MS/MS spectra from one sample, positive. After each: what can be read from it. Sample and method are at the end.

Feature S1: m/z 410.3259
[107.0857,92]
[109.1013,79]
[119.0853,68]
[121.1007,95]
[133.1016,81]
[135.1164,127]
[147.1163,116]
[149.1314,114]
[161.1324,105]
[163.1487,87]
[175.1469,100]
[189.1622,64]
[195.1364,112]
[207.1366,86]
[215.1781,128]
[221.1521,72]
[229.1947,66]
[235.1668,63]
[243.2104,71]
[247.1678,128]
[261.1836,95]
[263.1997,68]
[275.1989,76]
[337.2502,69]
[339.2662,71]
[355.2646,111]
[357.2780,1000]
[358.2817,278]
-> Fragment formulas: 357.2780 C24H37O2+, 215.1781 C16H23+, 147.1163 C11H15+, 135.1164 C10H15+. Level 3: C24H40O4 | [M+NH4]+ | Deoxycholic acid or isomer | CC(CCC(=O)O)C1CCC2C3CCC4CC(O)CCC4(C)C3CC(O)C12C Could also be ChenoDeoxyCholic acid (CC(CCC(=O)O)C1CCC2C3C(O)CC4CC(O)CCC4(C)C3CCC12C). Observed at 362 s.

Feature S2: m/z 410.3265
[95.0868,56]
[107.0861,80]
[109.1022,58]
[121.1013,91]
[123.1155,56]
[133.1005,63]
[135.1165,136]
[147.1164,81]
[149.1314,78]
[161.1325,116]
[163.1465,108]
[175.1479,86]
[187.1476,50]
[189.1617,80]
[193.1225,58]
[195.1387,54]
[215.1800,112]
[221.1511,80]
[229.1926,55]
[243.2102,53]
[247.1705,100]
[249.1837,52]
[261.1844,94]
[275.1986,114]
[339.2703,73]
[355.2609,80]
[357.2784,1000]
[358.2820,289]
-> Peaks explained: 357.2784 C24H37O2+, 215.1800 C16H23+, 175.1479 C13H19+, 161.1325 C12H17+, 135.1165 C10H15+, 121.1013 C9H13+. Tentative: Deoxycholic acid (C24H40O4, [M+NH4]+), CC(CCC(=O)O)C1CCC2C3CCC4CC(O)CCC4(C)C3CC(O)C12C, or a close isomer. The spectrum does not separate it from ChenoDeoxyCholic acid (CC(CCC(=O)O)C1CCC2C3C(O)CC4CC(O)CCC4(C)C3CCC12C). Observed at 364 s.

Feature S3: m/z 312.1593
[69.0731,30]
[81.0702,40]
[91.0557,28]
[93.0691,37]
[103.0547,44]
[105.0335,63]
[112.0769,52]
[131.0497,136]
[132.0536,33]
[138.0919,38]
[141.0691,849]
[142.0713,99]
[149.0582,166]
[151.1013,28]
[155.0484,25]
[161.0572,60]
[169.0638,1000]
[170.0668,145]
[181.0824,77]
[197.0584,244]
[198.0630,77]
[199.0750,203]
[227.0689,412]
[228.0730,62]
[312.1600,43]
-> Main product ions: 169.0638 C12H9O+, 141.0691 C11H9+. The ion is C19H22NO3+. Class: Benzodioxoles. Confidence 1.00. Observed at 365 s.

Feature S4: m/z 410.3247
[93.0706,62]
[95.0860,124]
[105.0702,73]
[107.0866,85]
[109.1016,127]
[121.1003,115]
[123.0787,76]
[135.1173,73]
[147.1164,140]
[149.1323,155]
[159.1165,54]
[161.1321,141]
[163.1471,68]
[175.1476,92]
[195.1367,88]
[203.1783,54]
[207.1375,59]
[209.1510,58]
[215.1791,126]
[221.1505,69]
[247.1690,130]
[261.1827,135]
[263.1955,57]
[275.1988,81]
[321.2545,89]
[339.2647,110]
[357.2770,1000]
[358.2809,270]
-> Fragments: 357.2770 C24H37O2+, 161.1321 C12H17+, 149.1323 C11H17+, 147.1164 C11H15+. Formula C24H40O4, ion [M+NH4]+. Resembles Deoxycholic acid (C1C(O)CCC2(C)C1CCC1C2CC(O)C2(C)C(C(C)CCC(=O)O)CCC12) but not peak for peak; possibly an isomer. The isomer ChenoDeoxyCholic acid (CC(CCC(=O)O)C1CCC2C3C(O)CC4CC(O)CCC4(C)C3CCC12C) fits about as well. Class: Lipids and lipid-like molecules > Steroids and steroid derivatives. Observed at 367 s.

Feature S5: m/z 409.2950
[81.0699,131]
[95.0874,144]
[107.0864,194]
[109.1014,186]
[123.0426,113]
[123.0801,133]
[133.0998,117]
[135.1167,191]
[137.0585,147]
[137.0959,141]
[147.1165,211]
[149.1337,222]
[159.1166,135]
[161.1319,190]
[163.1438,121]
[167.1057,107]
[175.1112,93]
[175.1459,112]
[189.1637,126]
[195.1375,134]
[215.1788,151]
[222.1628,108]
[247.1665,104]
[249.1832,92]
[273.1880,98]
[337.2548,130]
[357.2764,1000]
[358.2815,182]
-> Assigned ions: 147.1165 C11H15+, 135.1167 C10H15+. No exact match. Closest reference: ChenoDeoxyCholic acid, CC(CCC(=O)O)C1CCC2C3C(O)CC4CC(O)CCC4(C)C3CCC12C ([M+H-H2O]+ 375.2894), shifted by +34.0055 (+H2O2). That gives C24H41O5+. The scaffold is a hypothesis. Observed at 372 s.

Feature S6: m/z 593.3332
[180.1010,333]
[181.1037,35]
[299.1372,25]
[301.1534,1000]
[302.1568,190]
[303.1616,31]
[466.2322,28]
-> Assigned ions: 301.1534 C17H21N2O3+, 180.1010 C10H14NO2+. The ion is C33H45N4O6+. Confidence 1.00. Observed at 400 s.

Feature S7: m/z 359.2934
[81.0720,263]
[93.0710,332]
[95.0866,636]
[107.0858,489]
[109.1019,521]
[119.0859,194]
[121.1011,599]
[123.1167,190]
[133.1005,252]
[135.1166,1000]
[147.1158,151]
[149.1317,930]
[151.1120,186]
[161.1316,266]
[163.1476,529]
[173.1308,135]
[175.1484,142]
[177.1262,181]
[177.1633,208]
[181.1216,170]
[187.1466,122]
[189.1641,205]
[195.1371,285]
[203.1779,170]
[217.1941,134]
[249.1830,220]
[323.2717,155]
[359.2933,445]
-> Assigned ions: 163.1476 C12H19+, 149.1317 C11H17+, 135.1166 C10H15+, 121.1011 C9H13+, 109.1019 C8H13+, 107.0858 C8H11+. C24H40O3, seen as [M+H-H2O]+. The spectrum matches Lithocholic acid, CC(CCC(=O)O)C1CCC2C3CCC4CC(O)CCC4(C)C3CCC12C (MSI level 2). Observed at 410 s.

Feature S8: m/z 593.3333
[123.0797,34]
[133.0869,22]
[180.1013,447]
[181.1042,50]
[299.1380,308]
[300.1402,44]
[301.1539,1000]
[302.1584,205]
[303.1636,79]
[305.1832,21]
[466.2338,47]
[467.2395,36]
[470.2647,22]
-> Assigned ions: 301.1539 C17H21N2O3+, 299.1380 C17H19N2O3+, 180.1013 C10H14NO2+. Ion C33H45N4O6+, likely [M+H]+ of C33H44N4O6; structure open. Class: Tetrapyrroles and derivatives. Confidence 0.97. Observed at 414 s.
Candidates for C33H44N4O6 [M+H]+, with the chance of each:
  CCC1=C(C)C(Cc2[nH]c(Cc3[nH]c(CC4NC(=O)C(C)C4CC)c(C)c3CCC(=O)O)c(CCC(=O)O)c2C)=NC1=O (30%)
  CCC1=C(C)C(Cc2[nH]c(Cc3[nH]c(CC4NC(=O)C(CC)=C4C)c(C)c3CCC(=O)O)c(CCC(=O)O)c2C)NC1=O (6%)
  other (64%)

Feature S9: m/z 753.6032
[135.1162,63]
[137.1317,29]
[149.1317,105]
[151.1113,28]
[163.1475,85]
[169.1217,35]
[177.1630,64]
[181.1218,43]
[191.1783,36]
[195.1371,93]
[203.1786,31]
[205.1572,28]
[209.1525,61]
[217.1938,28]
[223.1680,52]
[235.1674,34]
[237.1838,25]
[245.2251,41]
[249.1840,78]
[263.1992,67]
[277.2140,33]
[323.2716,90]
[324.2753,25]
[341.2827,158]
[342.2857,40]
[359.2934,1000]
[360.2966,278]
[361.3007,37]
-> Fragment formulas: 359.2934 C24H39O2+, 341.2827 C24H37O+, 323.2716 C24H35+, 195.1371 C12H19O2+, 163.1475 C12H19+, 149.1317 C11H17+. The ion is C48H81O6+. Confidence 1.00. Observed at 415 s.

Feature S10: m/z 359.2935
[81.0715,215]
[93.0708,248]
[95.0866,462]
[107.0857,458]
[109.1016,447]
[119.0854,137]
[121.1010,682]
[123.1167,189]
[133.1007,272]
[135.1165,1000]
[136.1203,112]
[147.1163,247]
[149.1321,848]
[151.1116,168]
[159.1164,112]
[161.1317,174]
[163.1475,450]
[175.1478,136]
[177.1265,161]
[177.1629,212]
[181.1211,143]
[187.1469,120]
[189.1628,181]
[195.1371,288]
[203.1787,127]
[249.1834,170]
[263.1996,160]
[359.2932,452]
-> The ion is C24H39O2+. Class: Steroids and steroid derivatives. Confidence 1.00. Observed at 416 s.

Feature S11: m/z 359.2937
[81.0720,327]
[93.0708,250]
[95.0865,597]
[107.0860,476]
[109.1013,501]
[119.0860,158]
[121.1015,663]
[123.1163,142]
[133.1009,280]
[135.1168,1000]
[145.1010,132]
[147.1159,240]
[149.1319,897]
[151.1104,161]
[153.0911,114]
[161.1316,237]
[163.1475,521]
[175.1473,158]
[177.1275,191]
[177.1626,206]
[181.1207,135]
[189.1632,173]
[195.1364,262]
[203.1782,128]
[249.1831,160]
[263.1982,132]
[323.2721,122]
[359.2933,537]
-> Peaks explained: 149.1319 C11H17+, 135.1168 C10H15+, 121.1015 C9H13+. The ion is C24H39O2+. Class: Steroids and steroid derivatives. Confidence 1.00. Observed at 418 s.

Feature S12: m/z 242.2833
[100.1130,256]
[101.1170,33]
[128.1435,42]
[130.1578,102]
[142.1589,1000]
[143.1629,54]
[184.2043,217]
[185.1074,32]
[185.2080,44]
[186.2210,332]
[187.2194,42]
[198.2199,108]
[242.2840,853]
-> Assigned ions: 198.2199 C13H28N+, 186.2210 C12H28N+, 142.1589 C9H20N+, 130.1578 C8H20N+, 128.1435 C8H18N+. Tetrabutylammonium, CCCC[N+](CCCC)(CCCC)CCCC; C16H36N, [M]+. No standard was run. Class: Organonitrogen compounds. Confidence 0.97. Observed at 730 s.
Candidates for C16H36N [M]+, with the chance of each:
  Tetrabutylammonium, CCCC[N+](CCCC)(CCCC)CCCC (97%)
  other (3%)

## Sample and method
Sample origin: Homo sapiens
Mass spectrometer: maXis
Preparation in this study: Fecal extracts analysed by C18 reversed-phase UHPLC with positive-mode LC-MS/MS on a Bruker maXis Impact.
Run details: method: C18 RP-UHPLC, positive mode, Bruker maXis Impact; material: feces; time: baseline; treatment: baseline before ketone supplementation
Title: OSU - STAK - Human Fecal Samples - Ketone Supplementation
Keywords: fecal, ketone, human
